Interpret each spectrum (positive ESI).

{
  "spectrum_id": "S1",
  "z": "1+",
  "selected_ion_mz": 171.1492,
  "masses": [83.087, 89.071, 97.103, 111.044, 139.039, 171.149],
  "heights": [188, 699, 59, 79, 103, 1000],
  "annotation": ["", "C3H9N2O+", "", "", "", "C9H19N2O+ precursor"]
}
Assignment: C9H19N2O+; most likely C9H18N2O as [M+H]+. No structure assigned. (p = 0.91). RT = 0.1 min.
Ranked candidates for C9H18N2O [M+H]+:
- 3-Cyclohexyl-1,1-dimethylurea, CN(C)C(=O)NC1CCCCC1 0.25
- 1-Cyclohexyl-3-ethylurea, CCNC(=O)NC1CCCCC1 0.05
- none of these 0.70

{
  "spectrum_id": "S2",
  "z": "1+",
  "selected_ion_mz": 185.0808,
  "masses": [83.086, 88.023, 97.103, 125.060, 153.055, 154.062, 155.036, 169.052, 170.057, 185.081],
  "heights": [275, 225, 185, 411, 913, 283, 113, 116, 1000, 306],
  "annotation": ["C6H11+", "", "", "C7H9O2+", "C8H9O3+", "C8H10O3+•", "", "", "C8H10O4+•", "C9H13O4+ precursor"]
}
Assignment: C9H13O4+; most likely C9H12O4 as [M+H]+. No structure assigned. Class: Phenols. (p = 0.98). RT = 0.1 min

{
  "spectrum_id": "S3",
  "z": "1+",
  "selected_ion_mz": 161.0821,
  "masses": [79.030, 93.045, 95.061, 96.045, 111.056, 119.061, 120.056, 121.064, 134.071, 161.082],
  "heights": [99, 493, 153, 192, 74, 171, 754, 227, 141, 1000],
  "annotation": ["C4H3N2+", "C5H5N2+", "C5H7N2+", "", "", "C7H7N2+", "C6H6N3+", "C6H7N3+•", "C7H8N3+", "C8H9N4+ precursor"]
}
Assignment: The ion is C8H9N4+. (p = 0.97). RT = 0.2 min

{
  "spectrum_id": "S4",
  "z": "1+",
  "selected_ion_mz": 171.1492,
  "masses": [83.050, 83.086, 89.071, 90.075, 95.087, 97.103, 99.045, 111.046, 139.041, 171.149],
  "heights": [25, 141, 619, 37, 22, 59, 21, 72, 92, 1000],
  "annotation": ["", "C6H11+", "C3H9N2O+", "", "", "", "", "", "", "C9H19N2O+ precursor"]
}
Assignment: C9H19N2O+; most likely C9H18N2O as [M+H]+. No structure assigned. (p = 0.90). RT = 0.2 min.
Ranked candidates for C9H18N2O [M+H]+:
- 3-Cyclohexyl-1,1-dimethylurea, CN(C)C(=O)NC1CCCCC1 0.25
- 1-Cyclohexyl-3-ethylurea, CCNC(=O)NC1CCCCC1 0.05
- none of these 0.70

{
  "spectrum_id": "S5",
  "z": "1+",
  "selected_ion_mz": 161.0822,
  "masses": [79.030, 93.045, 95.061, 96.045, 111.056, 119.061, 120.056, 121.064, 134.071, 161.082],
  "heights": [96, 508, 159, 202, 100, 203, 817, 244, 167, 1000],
  "annotation": ["C4H3N2+", "C5H5N2+", "C5H7N2+", "", "", "C7H7N2+", "C6H6N3+", "C6H7N3+•", "C7H8N3+", "C8H9N4+ precursor"]
}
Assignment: The ion is C8H9N4+. (p = 0.97). RT = 0.3 min

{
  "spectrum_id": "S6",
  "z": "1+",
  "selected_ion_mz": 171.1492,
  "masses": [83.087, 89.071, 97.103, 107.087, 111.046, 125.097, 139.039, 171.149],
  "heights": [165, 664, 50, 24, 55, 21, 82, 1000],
  "annotation": ["", "C3H9N2O+", "", "", "", "", "", "C9H19N2O+ precursor"]
}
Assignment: C9H19N2O+; most likely C9H18N2O as [M+H]+. No structure assigned. (p = 0.91). RT = 0.3 min.
Ranked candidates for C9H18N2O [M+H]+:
- 3-Cyclohexyl-1,1-dimethylurea, CN(C)C(=O)NC1CCCCC1 0.25
- 1-Cyclohexyl-3-ethylurea, CCNC(=O)NC1CCCCC1 0.05
- none of these 0.70

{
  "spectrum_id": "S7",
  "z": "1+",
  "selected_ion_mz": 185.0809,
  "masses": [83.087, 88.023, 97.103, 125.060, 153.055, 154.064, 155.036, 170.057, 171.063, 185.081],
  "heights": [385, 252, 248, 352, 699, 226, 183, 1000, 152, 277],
  "annotation": ["", "", "", "C7H9O2+", "C8H9O3+", "", "", "C8H10O4+•", "", "C9H13O4+ precursor"]
}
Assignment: C9H13O4+; most likely C9H12O4 as [M+H]+. No structure assigned. Class: Phenols. (p = 0.97). RT = 0.3 min

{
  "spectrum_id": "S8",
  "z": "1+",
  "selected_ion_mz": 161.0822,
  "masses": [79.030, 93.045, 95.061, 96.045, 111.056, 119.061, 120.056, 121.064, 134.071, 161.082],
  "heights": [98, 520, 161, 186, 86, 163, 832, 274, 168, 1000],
  "annotation": ["", "C5H5N2+", "C5H7N2+", "", "", "C7H7N2+", "C6H6N3+", "C6H7N3+•", "C7H8N3+", "C8H9N4+ precursor"]
}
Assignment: The ion is C8H9N4+. (p = 0.97). RT = 0.4 min

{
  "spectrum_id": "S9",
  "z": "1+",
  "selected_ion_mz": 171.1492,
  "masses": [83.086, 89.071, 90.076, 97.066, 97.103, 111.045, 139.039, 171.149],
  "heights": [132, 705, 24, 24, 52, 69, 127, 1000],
  "annotation": ["C6H11+", "C3H9N2O+", "", "", "", "", "", "C9H19N2O+ precursor"]
}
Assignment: C9H19N2O+; most likely C9H18N2O as [M+H]+. No structure assigned. (p = 0.91). RT = 0.4 min.
Ranked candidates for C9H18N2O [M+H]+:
- 3-Cyclohexyl-1,1-dimethylurea, CN(C)C(=O)NC1CCCCC1 0.25
- 1-Cyclohexyl-3-ethylurea, CCNC(=O)NC1CCCCC1 0.05
- none of these 0.70

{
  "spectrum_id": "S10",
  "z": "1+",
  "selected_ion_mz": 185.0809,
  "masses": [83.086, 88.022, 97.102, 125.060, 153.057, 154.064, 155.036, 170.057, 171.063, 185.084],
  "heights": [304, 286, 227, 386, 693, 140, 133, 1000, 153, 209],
  "annotation": ["C6H11+", "", "C7H13+", "C7H9O2+", "", "", "", "C8H10O4+•", "", ""]
}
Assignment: C9H13O4+; most likely C9H12O4 as [M+H]+. No structure assigned. Class: Phenols. (p = 0.97). RT = 0.4 min

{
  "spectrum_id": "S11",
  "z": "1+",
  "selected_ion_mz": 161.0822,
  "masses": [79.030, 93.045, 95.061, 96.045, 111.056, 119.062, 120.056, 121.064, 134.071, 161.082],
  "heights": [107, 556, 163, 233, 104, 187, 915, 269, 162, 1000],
  "annotation": ["", "C5H5N2+", "C5H7N2+", "", "", "", "C6H6N3+", "C6H7N3+•", "C7H8N3+", "C8H9N4+ precursor"]
}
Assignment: The ion is C8H9N4+. (p = 0.97). RT = 0.5 min

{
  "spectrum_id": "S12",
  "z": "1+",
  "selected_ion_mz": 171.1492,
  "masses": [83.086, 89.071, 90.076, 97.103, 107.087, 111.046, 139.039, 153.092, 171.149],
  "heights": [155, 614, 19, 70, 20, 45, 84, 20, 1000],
  "annotation": ["C6H11+", "C3H9N2O+", "", "", "", "", "", "", "C9H19N2O+ precursor"]
}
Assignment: C9H19N2O+; most likely C9H18N2O as [M+H]+. No structure assigned. (p = 0.91). RT = 0.5 min.
Ranked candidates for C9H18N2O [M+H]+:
- 3-Cyclohexyl-1,1-dimethylurea, CN(C)C(=O)NC1CCCCC1 0.25
- 1-Cyclohexyl-3-ethylurea, CCNC(=O)NC1CCCCC1 0.05
- none of these 0.70

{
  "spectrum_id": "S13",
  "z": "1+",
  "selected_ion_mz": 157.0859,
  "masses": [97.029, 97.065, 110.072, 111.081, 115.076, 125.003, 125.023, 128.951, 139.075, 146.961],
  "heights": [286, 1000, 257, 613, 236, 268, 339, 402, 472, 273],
  "annotation": ["C5H5O2+", "C6H9O+", "", "C7H11O+", "C6H11O2+", "", "", "", "C8H11O2+", ""]
}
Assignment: C8H13O3+; most likely C8H12O3 as [M+H]+. No structure assigned. (p = 0.91). RT = 0.5 min

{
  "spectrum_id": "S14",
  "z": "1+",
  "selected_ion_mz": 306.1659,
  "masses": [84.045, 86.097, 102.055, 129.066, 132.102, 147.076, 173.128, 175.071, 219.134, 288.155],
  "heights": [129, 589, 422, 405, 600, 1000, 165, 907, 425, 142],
  "annotation": ["C4H6NO+", "C5H12N+", "C4H8NO2+", "C5H9N2O2+", "C6H14NO2+", "C5H11N2O3+", "C8H17N2O2+", "C6H11N2O4+", "C9H19N2O4+", "C12H22N3O5+"]
}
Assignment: C12H24N3O6+; most likely C12H23N3O6 as [M+H]+. No structure assigned. Class: Polypeptides. (p = 0.99). RT = 0.6 min.
Ranked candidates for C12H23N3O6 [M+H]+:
- Ser-Ser-Leu, CC(C)CC(NC(=O)C(CO)NC(=O)C(N)CO)C(=O)O 0.49
- Ser-Ser-Ile, CCC(C)C(NC(=O)C(CO)NC(=O)C(N)CO)C(=O)O 0.10
- none of these 0.41

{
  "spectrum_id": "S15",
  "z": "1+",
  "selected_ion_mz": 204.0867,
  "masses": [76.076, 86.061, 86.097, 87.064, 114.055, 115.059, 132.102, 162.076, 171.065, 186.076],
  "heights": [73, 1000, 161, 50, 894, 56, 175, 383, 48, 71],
  "annotation": ["C3H10NO+", "C4H8NO+", "C5H12N+", "", "C5H8NO2+", "", "C6H14NO2+", "C6H12NO4+", "", "C8H12NO4+"]
}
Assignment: The ion is C8H14NO5+. Class: Carboxylic acids and derivatives. (p = 1.00). RT = 0.7 min

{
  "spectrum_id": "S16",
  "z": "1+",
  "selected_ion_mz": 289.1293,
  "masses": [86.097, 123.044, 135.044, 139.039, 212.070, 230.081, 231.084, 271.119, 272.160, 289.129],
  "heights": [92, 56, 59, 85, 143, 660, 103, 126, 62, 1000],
  "annotation": ["C5H12N+", "C7H7O2+", "C8H7O2+", "C7H7O3+", "C13H10NO2+", "C13H12NO3+", "", "C14H15N4O2+", "", "C14H17N4O3+ precursor"]
}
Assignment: The ion is C14H17N4O3+. (p = 0.93). RT = 0.7 min

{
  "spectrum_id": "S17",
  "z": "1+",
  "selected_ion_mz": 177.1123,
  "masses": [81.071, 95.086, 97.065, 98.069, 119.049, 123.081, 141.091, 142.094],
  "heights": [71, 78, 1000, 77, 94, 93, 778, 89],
  "annotation": ["C6H9+", "C7H11+", "C6H9O+", "", "", "", "C8H13O2+", ""]
}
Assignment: C8H17O4+; most likely C8H16O4 as [M+H]+. No structure assigned. (p = 0.97). RT = 0.7 min.
Ranked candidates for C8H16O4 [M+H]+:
- CC(O)C1(O)CCC(O)OC1C (in silico) 0.18
- 2,3-Dihydropyrenophorolic acid, CC(O)CCC(O)CCC(=O)O 0.04
- none of these 0.78

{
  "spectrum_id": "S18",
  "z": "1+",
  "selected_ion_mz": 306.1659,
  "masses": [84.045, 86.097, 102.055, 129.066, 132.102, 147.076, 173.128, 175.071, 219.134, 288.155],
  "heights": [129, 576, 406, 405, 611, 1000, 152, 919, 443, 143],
  "annotation": ["C4H6NO+", "C5H12N+", "C4H8NO2+", "C5H9N2O2+", "C6H14NO2+", "C5H11N2O3+", "C8H17N2O2+", "C6H11N2O4+", "C9H19N2O4+", "C12H22N3O5+"]
}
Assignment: C12H24N3O6+; most likely C12H23N3O6 as [M+H]+. No structure assigned. Class: Polypeptides. (p = 0.99). RT = 0.7 min.
Ranked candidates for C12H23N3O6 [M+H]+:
- Ser-Ser-Leu, CC(C)CC(NC(=O)C(CO)NC(=O)C(N)CO)C(=O)O 0.49
- Ser-Ser-Ile, CCC(C)C(NC(=O)C(CO)NC(=O)C(N)CO)C(=O)O 0.10
- none of these 0.41

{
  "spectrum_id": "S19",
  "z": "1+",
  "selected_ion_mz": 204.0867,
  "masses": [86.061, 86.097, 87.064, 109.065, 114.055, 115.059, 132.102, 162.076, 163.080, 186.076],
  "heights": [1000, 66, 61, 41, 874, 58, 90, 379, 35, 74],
  "annotation": ["C4H8NO+", "C5H12N+", "", "C7H9O+", "C5H8NO2+", "", "C6H14NO2+", "C6H12NO4+", "", "C8H12NO4+"]
}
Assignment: The ion is C8H14NO5+. Class: Carboxylic acids and derivatives. (p = 1.00). RT = 0.7 min

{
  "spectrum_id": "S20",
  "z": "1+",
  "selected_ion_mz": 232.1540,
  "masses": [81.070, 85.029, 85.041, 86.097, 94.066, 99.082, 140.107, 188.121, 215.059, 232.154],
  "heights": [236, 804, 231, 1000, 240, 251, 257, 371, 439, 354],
  "annotation": ["C6H9+", "C4H5O2+", "", "C5H12N+", "C6H8N+", "", "C8H14NO+", "", "", "C11H22NO4+ precursor"]
}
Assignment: Lipid: CAR 4:0 (C11H21NO4, [M+H]+). RT = 0.8 min

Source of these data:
Organism: Homo sapiens
Instrument: Q Exactive
Study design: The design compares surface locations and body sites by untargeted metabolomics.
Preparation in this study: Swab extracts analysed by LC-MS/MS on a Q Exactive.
Area: right
Material: skin swab
Title: MS Human habitat Group 3
